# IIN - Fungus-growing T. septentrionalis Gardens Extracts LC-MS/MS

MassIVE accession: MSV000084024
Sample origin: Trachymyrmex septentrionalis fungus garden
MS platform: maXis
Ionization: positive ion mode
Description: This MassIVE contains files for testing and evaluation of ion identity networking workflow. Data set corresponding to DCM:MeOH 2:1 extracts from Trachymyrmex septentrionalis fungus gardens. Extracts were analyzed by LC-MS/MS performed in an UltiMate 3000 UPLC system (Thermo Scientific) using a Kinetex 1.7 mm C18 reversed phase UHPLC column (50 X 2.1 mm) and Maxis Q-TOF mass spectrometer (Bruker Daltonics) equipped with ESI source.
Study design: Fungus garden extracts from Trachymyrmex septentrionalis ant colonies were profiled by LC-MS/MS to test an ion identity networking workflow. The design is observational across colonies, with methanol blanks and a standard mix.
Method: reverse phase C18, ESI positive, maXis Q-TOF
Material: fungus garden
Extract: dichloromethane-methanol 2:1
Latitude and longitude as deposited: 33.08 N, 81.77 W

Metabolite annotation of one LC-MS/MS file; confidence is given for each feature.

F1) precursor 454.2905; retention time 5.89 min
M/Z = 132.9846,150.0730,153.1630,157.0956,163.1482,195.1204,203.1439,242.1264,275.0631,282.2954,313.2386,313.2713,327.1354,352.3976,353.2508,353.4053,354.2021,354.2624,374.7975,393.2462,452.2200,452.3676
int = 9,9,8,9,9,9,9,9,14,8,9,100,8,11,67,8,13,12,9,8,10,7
ion = -,-,C11H21+,-,C12H19+,-,C14H19O+,-,-,-,C18H33O4+ (C3H12NO3P lost),C19H37O3+ (C2H8NO4P lost),-,-,-,-,C15H33NO6P+ (C6H12O lost),C20H36NO4+ (CH9O3P lost),-,-,-,-
Result: lysophosphatidylethanolamine; LPE 16:0; C21H44NO7P; [M+H]+.

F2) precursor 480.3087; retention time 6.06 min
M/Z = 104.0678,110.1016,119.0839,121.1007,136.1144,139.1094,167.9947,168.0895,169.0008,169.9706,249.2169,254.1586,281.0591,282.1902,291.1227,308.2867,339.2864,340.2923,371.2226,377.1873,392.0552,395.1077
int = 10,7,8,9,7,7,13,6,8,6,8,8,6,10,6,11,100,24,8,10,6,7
ion = -,-,-,C9H13+,-,-,-,-,-,-,-,-,-,-,-,-,C21H39O3+ (C2H8NO4P lost),-,-,-,-,-
Result: Lipid: LPE 18:1 (C23H46NO7P, [M+H]+).

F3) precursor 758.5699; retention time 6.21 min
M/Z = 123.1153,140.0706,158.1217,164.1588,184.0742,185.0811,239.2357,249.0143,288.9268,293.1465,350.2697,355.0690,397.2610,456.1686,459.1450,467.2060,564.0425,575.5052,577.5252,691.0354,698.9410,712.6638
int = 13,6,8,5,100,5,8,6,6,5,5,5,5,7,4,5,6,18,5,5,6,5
ion = -,C7H10NO2+,-,-,-,C9H13O4+,C16H31O+,C8H10O7P+,-,-,C21H36NO3+,-,-,-,-,-,-,C37H67O4+ (C5H14NO4P lost),-,-,-,-
Result: PC 34:2, C42H80NO8P, [M+H]+; phosphatidylcholine by its class-specific fragments.

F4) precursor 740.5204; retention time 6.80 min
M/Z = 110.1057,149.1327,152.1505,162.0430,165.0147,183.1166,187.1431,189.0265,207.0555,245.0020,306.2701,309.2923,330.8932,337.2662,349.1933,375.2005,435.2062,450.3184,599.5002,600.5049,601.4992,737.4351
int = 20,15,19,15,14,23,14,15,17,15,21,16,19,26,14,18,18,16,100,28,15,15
ion = -,C11H17+,-,-,-,C14H15+,-,-,-,-,-,-,-,-,-,-,-,-,C39H67O4+ (C2H8NO4P lost),-,-,-
Result: Lipid: PE 36:4 (C41H74NO8P, [M+H]+).

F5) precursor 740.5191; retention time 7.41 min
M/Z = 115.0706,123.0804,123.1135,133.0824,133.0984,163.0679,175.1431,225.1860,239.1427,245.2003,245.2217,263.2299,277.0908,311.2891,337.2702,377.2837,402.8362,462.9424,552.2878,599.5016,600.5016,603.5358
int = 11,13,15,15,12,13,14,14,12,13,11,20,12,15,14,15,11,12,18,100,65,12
ion = -,C8H11O+,-,-,-,-,-,C14H25O2+,C17H19O+,-,-,-,-,-,-,-,-,-,-,C39H67O4+ (C2H8NO4P lost),C38H66NO4+ (C3H9O4P lost),C39H71O4+ (C2H4NO4P lost)
Result: [M+H]+ of PE 36:4, C41H74NO8P (rule-based lipid annotation).

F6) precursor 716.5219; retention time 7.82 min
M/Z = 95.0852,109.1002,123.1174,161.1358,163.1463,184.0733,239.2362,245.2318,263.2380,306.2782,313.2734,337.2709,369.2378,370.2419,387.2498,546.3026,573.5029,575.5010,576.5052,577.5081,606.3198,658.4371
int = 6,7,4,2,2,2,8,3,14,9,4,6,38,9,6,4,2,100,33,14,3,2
ion = C7H11+,C8H13+,C9H15+,-,-,-,C16H31O+,-,C18H31O+,C20H36NO+,-,C21H37O3+,C17H38O6P+,-,-,-,-,C37H67O4+ (C2H8NO4P lost),-,-,-,-
Result: Fragments are those of a phosphatidylethanolamine. Mass fits PE 34:2, C39H74NO8P, as [M+H]+.

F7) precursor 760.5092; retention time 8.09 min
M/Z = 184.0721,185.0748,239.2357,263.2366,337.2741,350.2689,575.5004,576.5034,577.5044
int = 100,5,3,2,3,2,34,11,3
ion = -,-,-,-,-,-,C37H67O4+ (C3H8NO6P lost),-,-
Result: Fragments are those of a phosphatidylserine. Mass fits PS 34:2, C40H74NO10P, as [M+H]+. Only the total of carbons and double bonds is known.

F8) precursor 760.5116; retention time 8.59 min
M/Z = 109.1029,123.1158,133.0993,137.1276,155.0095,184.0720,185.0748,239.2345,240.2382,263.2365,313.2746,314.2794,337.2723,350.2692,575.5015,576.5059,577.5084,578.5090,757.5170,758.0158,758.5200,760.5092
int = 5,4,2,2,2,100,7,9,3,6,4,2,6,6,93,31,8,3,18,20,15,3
ion = -,-,-,-,-,-,-,-,-,C18H31O+,C19H37O3+,-,C21H37O3+,C21H36NO3+,C37H67O4+ (C3H8NO6P lost),-,-,-,-,-,-,precursor
Result: Lipid: PS 34:2 (C40H74NO10P, [M+H]+).
